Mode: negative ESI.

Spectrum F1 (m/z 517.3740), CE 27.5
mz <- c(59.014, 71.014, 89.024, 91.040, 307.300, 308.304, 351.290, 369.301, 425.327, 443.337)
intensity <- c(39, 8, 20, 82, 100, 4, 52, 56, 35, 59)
label <- c("C2H3O2-", "C3H3O2-", "C3H5O3-", "C3H7O3-", "C21H39O-", NA, "C22H39O3- loss of C6H14O5", "C22H41O4- loss of C6H12O4", "C25H45O5- loss of C3H8O3", "C25H47O6- loss of C3H6O2")
Annotation: Ion formula C28H53O8-; adduct and structure open. Class: Glycerolipids. Estimated probability 0.97.

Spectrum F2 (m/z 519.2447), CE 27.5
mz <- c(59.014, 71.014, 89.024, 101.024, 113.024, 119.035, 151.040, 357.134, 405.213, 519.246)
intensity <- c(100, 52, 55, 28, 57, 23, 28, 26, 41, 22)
label <- c("C2H3O2-", "C3H3O2-", "C3H5O3-", "C4H5O3-", "C5H5O3-", "C4H7O4-", "C8H7O3-", NA, "C19H33O9- loss of C5H6O3", "precursor")
Annotation: Ion formula C24H39O12-; adduct and structure open. Estimated probability 0.99.

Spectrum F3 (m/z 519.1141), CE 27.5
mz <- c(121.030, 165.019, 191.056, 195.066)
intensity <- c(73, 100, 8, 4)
label <- c("C7H5O2-", "C8H5O4-", "C7H11O6-", NA)
Annotation: C24H23O13-; most likely C24H24O13 as [M-H]-. No structure assigned. Estimated probability 0.77.

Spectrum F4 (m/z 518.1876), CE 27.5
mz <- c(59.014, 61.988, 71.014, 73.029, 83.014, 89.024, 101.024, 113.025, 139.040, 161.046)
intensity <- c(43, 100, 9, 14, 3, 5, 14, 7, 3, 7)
label <- c("C2H3O2-", NA, "C3H3O2-", "C3H5O2-", NA, "C3H5O3-", "C4H5O3-", "C5H5O3-", NA, "C6H9O5-")
Annotation: Ion formula probably C22H32NO13-. Estimated probability 0.83.

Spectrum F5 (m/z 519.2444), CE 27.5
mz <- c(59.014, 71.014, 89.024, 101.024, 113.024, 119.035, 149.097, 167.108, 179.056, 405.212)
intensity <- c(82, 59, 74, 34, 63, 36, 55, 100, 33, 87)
label <- c("C2H3O2-", "C3H3O2-", "C3H5O3-", "C4H5O3-", "C5H5O3-", "C4H7O4-", "C10H13O-", "C10H15O2-", "C6H11O6-", "C19H33O9- loss of C5H6O3")
Annotation: Ion formula C24H39O12-; adduct and structure open. Estimated probability 0.99.

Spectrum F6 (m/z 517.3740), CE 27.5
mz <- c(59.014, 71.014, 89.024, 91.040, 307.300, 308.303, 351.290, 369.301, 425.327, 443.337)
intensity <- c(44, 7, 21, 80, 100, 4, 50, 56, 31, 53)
label <- c("C2H3O2-", "C3H3O2-", "C3H5O3-", "C3H7O3-", "C21H39O-", NA, "C22H39O3- loss of C6H14O5", "C22H41O4- loss of C6H12O4", "C25H45O5- loss of C3H8O3", "C25H47O6- loss of C3H6O2")
Annotation: Ion formula C28H53O8-; adduct and structure open. Class: Glycerolipids. Estimated probability 0.97.

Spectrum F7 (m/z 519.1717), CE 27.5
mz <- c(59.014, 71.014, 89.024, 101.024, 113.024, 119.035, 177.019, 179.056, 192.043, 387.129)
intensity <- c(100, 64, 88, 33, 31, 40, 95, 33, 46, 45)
label <- c("C2H3O2-", "C3H3O2-", "C3H5O3-", "C4H5O3-", "C5H5O3-", "C4H7O4-", "C9H5O4-", "C6H11O6-", "C10H8O4-•", "C17H23O10- loss of C5H8O4")
Annotation: Ion formula C22H31O14-; adduct and structure open. Estimated probability 0.99.

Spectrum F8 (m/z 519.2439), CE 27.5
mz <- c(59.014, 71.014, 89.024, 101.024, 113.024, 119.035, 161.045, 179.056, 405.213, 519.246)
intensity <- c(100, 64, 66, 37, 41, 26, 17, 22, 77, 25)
label <- c("C2H3O2-", "C3H3O2-", "C3H5O3-", "C4H5O3-", "C5H5O3-", "C4H7O4-", "C6H9O5-", "C6H11O6-", NA, "precursor")
Annotation: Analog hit: a known compound | CC(C)=CCCC(C)=CCOC1OC(COC2OCC(O)(CO)C2O)C(O)C(O)C1O | [M+HCOO]- | delta +26.0157 | +C2H2. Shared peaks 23, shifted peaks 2. Likely C23H38O10, observed as [M+HCOO]-. Treat the relationship as a lead only.

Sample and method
Species named by the depositors: Stemona japonica
Instrument: Q Exactive
Dataset: Reference metabolome of Stemona japonica, several tissues, redundant spectra removed
